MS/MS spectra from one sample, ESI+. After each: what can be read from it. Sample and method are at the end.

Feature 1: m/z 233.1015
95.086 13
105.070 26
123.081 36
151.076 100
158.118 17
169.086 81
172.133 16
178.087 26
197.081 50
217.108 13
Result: Likely formula C10H16O6 ([M+H]+, ion C10H17O6+). (p = 0.96). Retention 1.6 min.
Annotated peaks: 197.081 C10H13O4+ loss of 2 H2O; 169.086 C9H13O3+ loss of CH2O2 + H2O; 151.076 C9H11O2+ loss of CH6O4; 123.081 C8H11O+; 105.070 C8H9+; 95.086 C7H11+

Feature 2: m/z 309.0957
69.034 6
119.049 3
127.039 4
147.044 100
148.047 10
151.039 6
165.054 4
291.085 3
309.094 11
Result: The ion is C15H17O7+. (p = 1.00). Retention 1.7 min.
Annotated peaks: 309.094 C15H17O7+ (precursor); 151.039 C8H7O3+; 147.044 C9H7O2+; 127.039 C6H7O3+; 69.034 C4H5O+

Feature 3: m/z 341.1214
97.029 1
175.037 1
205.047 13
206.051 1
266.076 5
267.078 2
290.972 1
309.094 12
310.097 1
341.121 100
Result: Likely formula C14H22O8 ([M+Na]+, ion C14H22NaO8+). (p = 0.97). Retention 0.5 min.
Annotated peaks: 341.121 C14H22NaO8+ (precursor); 309.094 C13H18NaO7+ loss of CH4O; 266.076 C11H15NaO6+•; 205.047 C9H10NaO4+; 175.037 C8H8NaO3+; 97.029 C5H5O2+

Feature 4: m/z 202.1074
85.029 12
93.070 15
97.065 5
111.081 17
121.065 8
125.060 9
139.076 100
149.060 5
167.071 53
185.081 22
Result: The ion is C9H16NO4+. (p = 1.00). Retention 0.7 min.
Annotated peaks: 185.081 C9H13O4+ loss of NH3; 167.071 C9H11O3+ loss of H2O + NH3; 149.060 C9H9O2+ loss of 2 H2O + NH3; 139.076 C8H11O2+ loss of CH5NO2; 125.060 C7H9O2+ loss of C2H7NO2; 121.065 C8H9O+ loss of CH7NO3; 111.081 C7H11O+ loss of C2H5NO3; 97.065 C6H9O+; 93.070 C7H9+; 85.029 C4H5O2+

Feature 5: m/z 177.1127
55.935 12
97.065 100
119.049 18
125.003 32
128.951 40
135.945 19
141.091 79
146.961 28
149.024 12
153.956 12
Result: Likely formula C8H16O4 ([M+H]+, ion C8H17O4+). (p = 0.91). Retention 0.7 min.
Ranked candidates for C8H16O4 [M+H]+: 18% CC(O)C1(O)CCC(O)OC1C (in silico); 4% 2,3-Dihydropyrenophorolic acid, CC(O)CCC(O)CCC(=O)O; 78% not listed
Annotated peaks: 141.091 C8H13O2+ loss of 2 H2O; 97.065 C6H9O+ loss of C2H8O3

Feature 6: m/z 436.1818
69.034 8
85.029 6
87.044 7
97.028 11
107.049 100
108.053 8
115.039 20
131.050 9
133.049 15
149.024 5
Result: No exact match. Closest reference: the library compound, CC(CCc1ccc(O)cc1)OC1OC(COC2OCC(O)(CO)C2O)C(O)C(O)C1O ([M+NH4]+ 478.2283), shifted by -42.0470 (-C3H6). 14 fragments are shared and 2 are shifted. Ion C18H30NO11+, neutral C18H26O11. Treat the relationship as a lead only. Retention 1.7 min.
Annotated peaks: 133.049 C5H9O4+; 131.050 C9H7O+; 115.039 C5H7O3+; 107.049 C7H7O+; 97.028 C5H5O2+; 87.044 C4H7O2+; 85.029 C4H5O2+; 69.034 C4H5O+

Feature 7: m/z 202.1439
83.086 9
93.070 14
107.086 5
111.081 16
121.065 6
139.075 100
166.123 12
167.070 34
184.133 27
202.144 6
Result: The ion is C10H20NO3+. (p = 0.99). Retention 1.7 min.
Annotated peaks: 202.144 C10H20NO3+ (precursor); 184.133 C10H18NO2+ loss of H2O; 166.123 C10H16NO+ loss of 2 H2O; 139.075 C8H11O2+ loss of C2H9NO; 121.065 C8H9O+ loss of C2H11NO2; 111.081 C7H11O+ loss of C3H9NO2; 107.086 C8H11+ loss of C2H9NO3; 93.070 C7H9+; 83.086 C6H11+

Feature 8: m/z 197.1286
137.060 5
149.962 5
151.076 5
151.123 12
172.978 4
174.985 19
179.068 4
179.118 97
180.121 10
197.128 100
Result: Likely formula C10H16N2O2 ([M+H]+, ion C10H17N2O2+). (p = 0.92). Retention 1.0 min.
Ranked candidates for C10H16N2O2 [M+H]+: 34% 7-(1H-imidazol-5-yl)heptanoic acid, O=C(O)CCCCCCc1cnc[nH]1; 4% 7-(1H-imidazol-2-yl)heptanoic acid, O=C(O)CCCCCCc1ncc[nH]1; 62% not listed
Annotated peaks: 197.128 C10H17N2O2+ (precursor); 179.118 C10H15N2O+ loss of H2O; 151.123 C9H15N2+ loss of CH2O2; 151.076 C9H11O2+ loss of CH6N2; 137.060 C8H9O2+ loss of C2H8N2

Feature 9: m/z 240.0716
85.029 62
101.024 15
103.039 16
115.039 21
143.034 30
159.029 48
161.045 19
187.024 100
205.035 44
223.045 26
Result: Likely formula C7H10O8 ([M+NH4]+, ion C7H14NO8+). (p = 0.99). Retention 0.3 min.
Annotated peaks: 223.045 C7H11O8+ loss of NH3; 205.035 C7H9O7+ loss of H2O + NH3; 187.024 C7H7O6+ loss of 2 H2O + NH3; 161.045 C6H9O5+ loss of CH5NO3; 159.029 C6H7O5+ loss of CH7NO3; 143.034 C6H7O4+ loss of CH7NO4; 115.039 C5H7O3+; 103.039 C4H7O3+; 101.024 C4H5O3+; 85.029 C4H5O2+

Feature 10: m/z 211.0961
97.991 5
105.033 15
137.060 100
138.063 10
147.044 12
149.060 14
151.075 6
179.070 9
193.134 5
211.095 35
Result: The ion is C11H15O4+. (p = 1.00). Retention 1.3 min.
Annotated peaks: 211.095 C11H15O4+ (precursor); 179.070 C10H11O3+ loss of CH4O; 151.075 C9H11O2+ loss of C2H4O2; 149.060 C9H9O2+ loss of C2H6O2; 147.044 C9H7O2+ loss of C2H8O2; 137.060 C8H9O2+ loss of C3H6O2; 105.033 C7H5O+

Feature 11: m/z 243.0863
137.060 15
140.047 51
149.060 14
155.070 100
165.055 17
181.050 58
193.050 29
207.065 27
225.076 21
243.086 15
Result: Likely formula C11H14O6 ([M+H]+, ion C11H15O6+). Class: Organooxygen compounds. (p = 0.98). Retention 1.3 min.
Ranked candidates for C11H14O6 [M+H]+: 48% 2,3-dihydroxy-1-(4-hydroxy-3,5-dimethoxyphenyl)propan-1-one, COc1cc(C(=O)C(O)CO)cc(OC)c1O; 4% methyl 2-hydroxy-2-(4-hydroxy-3,5-dimethoxyphenyl)acetate, COC(=O)C(O)c1cc(OC)c(O)c(OC)c1; 48% not listed
Annotated peaks: 243.086 C11H15O6+ (precursor); 225.076 C11H13O5+ loss of H2O; 207.065 C11H11O4+ loss of 2 H2O; 193.050 C10H9O4+ loss of CH6O2; 181.050 C9H9O4+ loss of C2H6O2; 165.055 C9H9O3+ loss of C2H6O3; 155.070 C8H11O3+ loss of C3H4O3; 149.060 C9H9O2+ loss of C2H6O4; 140.047 C7H8O3+•; 137.060 C8H9O2+

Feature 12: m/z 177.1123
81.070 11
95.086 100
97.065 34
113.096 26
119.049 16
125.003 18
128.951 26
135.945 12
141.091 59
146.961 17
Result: Likely formula C8H16O4 ([M+H]+, ion C8H17O4+). (p = 0.97). Retention 1.2 min.
Annotated peaks: 141.091 C8H13O2+ loss of 2 H2O; 113.096 C7H13O+ loss of CH2O2 + H2O; 97.065 C6H9O+ loss of C2H8O3; 95.086 C7H11+ loss of CH6O4; 81.070 C6H9+ loss of C2H8O4

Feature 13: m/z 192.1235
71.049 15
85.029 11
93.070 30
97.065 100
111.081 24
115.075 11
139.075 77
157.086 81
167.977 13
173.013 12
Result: Likely formula C8H14O4 ([M+NH4]+, ion C8H18NO4+). (p = 0.94). Retention 0.5 min.
Annotated peaks: 157.086 C8H13O3+ loss of H2O + NH3; 139.075 C8H11O2+ loss of 2 H2O + NH3; 115.075 C6H11O2+ loss of C2H7NO2; 111.081 C7H11O+ loss of CH7NO3; 97.065 C6H9O+ loss of C2H9NO3; 93.070 C7H9+ loss of CH9NO4; 85.029 C4H5O2+; 71.049 C4H7O+

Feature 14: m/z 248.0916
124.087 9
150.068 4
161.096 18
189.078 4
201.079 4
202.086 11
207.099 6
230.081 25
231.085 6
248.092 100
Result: The ion is C13H14NO4+. (p = 0.99). Retention 1.4 min.
Annotated peaks: 248.092 C13H14NO4+ (precursor); 230.081 C13H12NO3+ loss of H2O; 202.086 C12H12NO2+ loss of CH2O2; 201.079 C12H11NO2+•; 189.078 C11H11NO2+•; 161.096 C11H13O+ loss of C2HNO3; 150.068 C9H10O2+•

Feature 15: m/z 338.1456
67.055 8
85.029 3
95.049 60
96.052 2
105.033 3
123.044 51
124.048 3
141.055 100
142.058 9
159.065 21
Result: Likely formula C13H20O9 ([M+NH4]+, ion C13H24NO9+). (p = 0.99). Retention 0.5 min.
Annotated peaks: 159.065 C7H11O4+; 141.055 C7H9O3+; 123.044 C7H7O2+; 95.049 C6H7O+; 67.055 C5H7+

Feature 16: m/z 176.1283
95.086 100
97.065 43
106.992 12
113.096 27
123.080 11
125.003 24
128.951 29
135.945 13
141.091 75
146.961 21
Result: Likely formula C8H14O3 ([M+NH4]+, ion C8H18NO3+). (p = 0.92). Retention 1.2 min.
Ranked candidates for C8H14O3 [M+NH4]+: 5% 5-ethyl-5-[(1R)-1-hydroxyethyl]oxolan-2-one, CCC1(C(C)O)CCC(=O)O1; 5% 4-ethyl-5-oxohexanoic acid, CCC(CCC(=O)O)C(C)=O; 4% 6-(1-hydroxyethyl)-5-methyloxan-2-one, CC(O)C1OC(=O)CCC1C; 86% not listed
Annotated peaks: 141.091 C8H13O2+ loss of H2O + NH3; 123.080 C8H11O+ loss of 2 H2O + NH3; 113.096 C7H13O+ loss of CH5NO2; 97.065 C6H9O+ loss of C2H9NO2; 95.086 C7H11+ loss of CH7NO3

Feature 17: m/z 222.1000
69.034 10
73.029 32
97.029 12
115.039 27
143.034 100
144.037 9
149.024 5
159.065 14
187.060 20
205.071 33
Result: The ion is C8H16NO6+. (p = 0.91). Retention 0.4 min.
Annotated peaks: 205.071 C8H13O6+ loss of NH3; 187.060 C8H11O5+ loss of H2O + NH3; 159.065 C7H11O4+ loss of CH5NO2; 143.034 C6H7O4+ loss of C2H9NO2; 115.039 C5H7O3+; 97.029 C5H5O2+; 73.029 C3H5O2+; 69.034 C4H5O+

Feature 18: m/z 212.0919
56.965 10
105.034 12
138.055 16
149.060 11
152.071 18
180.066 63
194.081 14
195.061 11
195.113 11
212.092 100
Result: The ion is C10H14NO4+. (p = 0.97). Retention 0.4 min.
Annotated peaks: 212.092 C10H14NO4+ (precursor); 194.081 C10H12NO3+ loss of H2O; 180.066 C9H10NO3+ loss of CH4O; 152.071 C8H10NO2+ loss of C2H4O2; 149.060 C9H9O2+ loss of CH5NO2; 138.055 C7H8NO2+ loss of C3H6O2; 105.034 C7H5O+

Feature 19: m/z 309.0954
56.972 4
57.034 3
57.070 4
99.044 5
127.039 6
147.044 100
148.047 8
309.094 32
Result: The ion is C15H17O7+. (p = 0.99). Retention 1.3 min.
Annotated peaks: 309.094 C15H17O7+ (precursor); 147.044 C9H7O2+; 127.039 C6H7O3+; 99.044 C5H7O2+

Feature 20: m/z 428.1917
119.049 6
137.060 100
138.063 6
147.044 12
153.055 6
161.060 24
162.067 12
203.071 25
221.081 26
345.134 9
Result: Likely formula C20H26O9 ([M+NH4]+, ion C20H30NO9+). (p = 0.98). Retention 1.1 min.
Ranked candidates for C20H26O9 [M+NH4]+: 49% COc1cc(C(O)C(CO)Oc2ccc(C(O)C(O)CO)cc2OC)ccc1O; 51% not listed
Annotated peaks: 345.134 C19H21O6+ loss of CH9NO3; 221.081 C12H13O4+; 203.071 C12H11O3+; 162.067 C10H10O2+•; 161.060 C10H9O2+; 153.055 C8H9O3+; 147.044 C9H7O2+; 137.060 C8H9O2+; 119.049 C8H7O+

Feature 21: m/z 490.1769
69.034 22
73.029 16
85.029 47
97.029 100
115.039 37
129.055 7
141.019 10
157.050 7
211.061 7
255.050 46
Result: Likely formula C17H28O15 ([M+NH4]+, ion C17H32NO15+). (p = 0.98). Retention 0.3 min.
Annotated peaks: 255.050 C11H11O7+; 211.061 C10H11O5+; 157.050 C7H9O4+; 141.019 C6H5O4+; 129.055 C6H9O3+; 115.039 C5H7O3+; 97.029 C5H5O2+; 85.029 C4H5O2+; 73.029 C3H5O2+; 69.034 C4H5O+

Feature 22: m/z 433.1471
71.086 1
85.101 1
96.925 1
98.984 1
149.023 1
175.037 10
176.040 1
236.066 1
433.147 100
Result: Likely formula C20H26O9 ([M+Na]+, ion C20H26NaO9+). Another ion of the same compound would help confirm this. (p = 0.91). Retention 1.0 min.
Annotated peaks: 433.147 C20H26NaO9+ (precursor); 175.037 C8H8NaO3+; 149.023 C8H5O3+; 85.101 C6H13+; 71.086 C5H11+

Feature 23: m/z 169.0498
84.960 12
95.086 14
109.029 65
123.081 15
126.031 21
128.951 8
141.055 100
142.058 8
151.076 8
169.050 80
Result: Likely formula C8H8O4 ([M+H]+, ion C8H9O4+). (p = 0.95). Retention 1.6 min.
Ranked candidates for C8H8O4 [M+H]+: 16% 2,6-Dimethoxyquinone, COC1=CC(=O)C=C(OC)C1=O; 10% 2,5-Dimethoxy-1,4-benzoquinone, COC1=CC(=O)C(OC)=CC1=O; 4% 4,5-dimethoxycyclohexa-3,5-diene-1,2-dione, COC1=CC(=O)C(=O)C=C1OC; 4% 3,5-dimethoxycyclohexa-3,5-diene-1,2-dione, COC1=CC(=O)C(=O)C(OC)=C1; 66% not listed
Annotated peaks: 169.050 C8H9O4+ (precursor); 141.055 C7H9O3+ loss of CO; 126.031 C6H6O3+•; 109.029 C6H5O2+ loss of C2H4O2

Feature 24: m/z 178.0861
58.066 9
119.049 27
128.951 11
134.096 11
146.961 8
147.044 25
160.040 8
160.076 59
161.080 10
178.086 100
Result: The ion is C10H12NO2+. (p = 0.99). Retention 1.7 min.
Annotated peaks: 178.086 C10H12NO2+ (precursor); 160.076 C10H10NO+ loss of H2O; 147.044 C9H7O2+ loss of CH5N; 134.096 C9H12N+ loss of CO2; 119.049 C8H7O+ loss of C2H5NO; 58.066 C3H8N+

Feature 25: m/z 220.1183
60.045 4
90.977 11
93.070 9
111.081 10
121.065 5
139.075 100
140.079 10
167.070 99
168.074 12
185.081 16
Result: Likely formula C9H14O5 ([M+NH4]+, ion C9H18NO5+). (p = 0.99). Retention 1.7 min.
Ranked candidates for C9H14O5 [M+NH4]+: 5% 4-oxononanedioic acid, O=C(O)CCCCC(=O)CCC(=O)O; 5% 5-oxononanedioic acid, O=C(O)CCCC(=O)CCCC(=O)O; 90% not listed
Annotated peaks: 185.081 C9H13O4+ loss of H2O + NH3; 167.070 C9H11O3+ loss of 2 H2O + NH3; 139.075 C8H11O2+ loss of CH7NO3; 121.065 C8H9O+ loss of CH9NO4; 111.081 C7H11O+; 93.070 C7H9+

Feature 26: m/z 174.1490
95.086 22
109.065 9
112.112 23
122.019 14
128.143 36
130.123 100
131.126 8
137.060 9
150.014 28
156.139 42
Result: Likely formula C9H19NO2 ([M+H]+, ion C9H20NO2+). (p = 0.92). Retention 1.0 min.
Annotated peaks: 156.139 C9H18NO+ loss of H2O; 130.123 C7H16NO+ loss of C2H4O; 128.143 C8H18N+ loss of CH2O2; 112.112 C7H14N+ loss of C2H6O2; 95.086 C7H11+ loss of C2H9NO2

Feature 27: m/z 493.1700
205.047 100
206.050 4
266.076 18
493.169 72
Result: Likely formula C22H30O11 ([M+Na]+, ion C22H30NaO11+). (p = 0.97). Retention 1.7 min.
Ranked candidates for C22H30O11 [M+Na]+: 18% COc1cc(C(O)C(CO)Oc2c(OC)cc(C(O)C(O)CO)cc2OC)cc(OC)c1O (in silico); 82% not listed
Annotated peaks: 493.169 C22H30NaO11+ (precursor); 266.076 C11H15NaO6+•; 205.047 C9H10NaO4+

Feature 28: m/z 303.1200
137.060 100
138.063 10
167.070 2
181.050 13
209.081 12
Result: Likely formula C17H18O5 ([M+H]+, ion C17H19O5+). (p = 0.96). Retention 1.7 min.
Annotated peaks: 209.081 C11H13O4+ loss of C6H6O; 181.050 C9H9O4+; 137.060 C8H9O2+

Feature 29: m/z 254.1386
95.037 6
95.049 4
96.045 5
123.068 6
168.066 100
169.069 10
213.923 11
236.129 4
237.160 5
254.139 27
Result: The ion is C13H20NO4+. (p = 0.94). Retention 1.6 min.
Annotated peaks: 254.139 C13H20NO4+ (precursor); 168.066 C8H10NO3+ loss of C5H10O; 96.045 C5H6NO+

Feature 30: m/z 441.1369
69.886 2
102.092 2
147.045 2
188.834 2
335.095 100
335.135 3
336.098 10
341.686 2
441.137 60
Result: Likely formula C18H26O11 ([M+Na]+, ion C18H26NaO11+). (p = 0.96). Retention 1.7 min.
Annotated peaks: 441.137 C18H26NaO11+ (precursor); 335.095 C11H20NaO10+

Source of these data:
Instrument: Q Exactive
Material: bedding
Run type: medium control
Title: ONR RatStudy
Tags: Sleep Deprivation
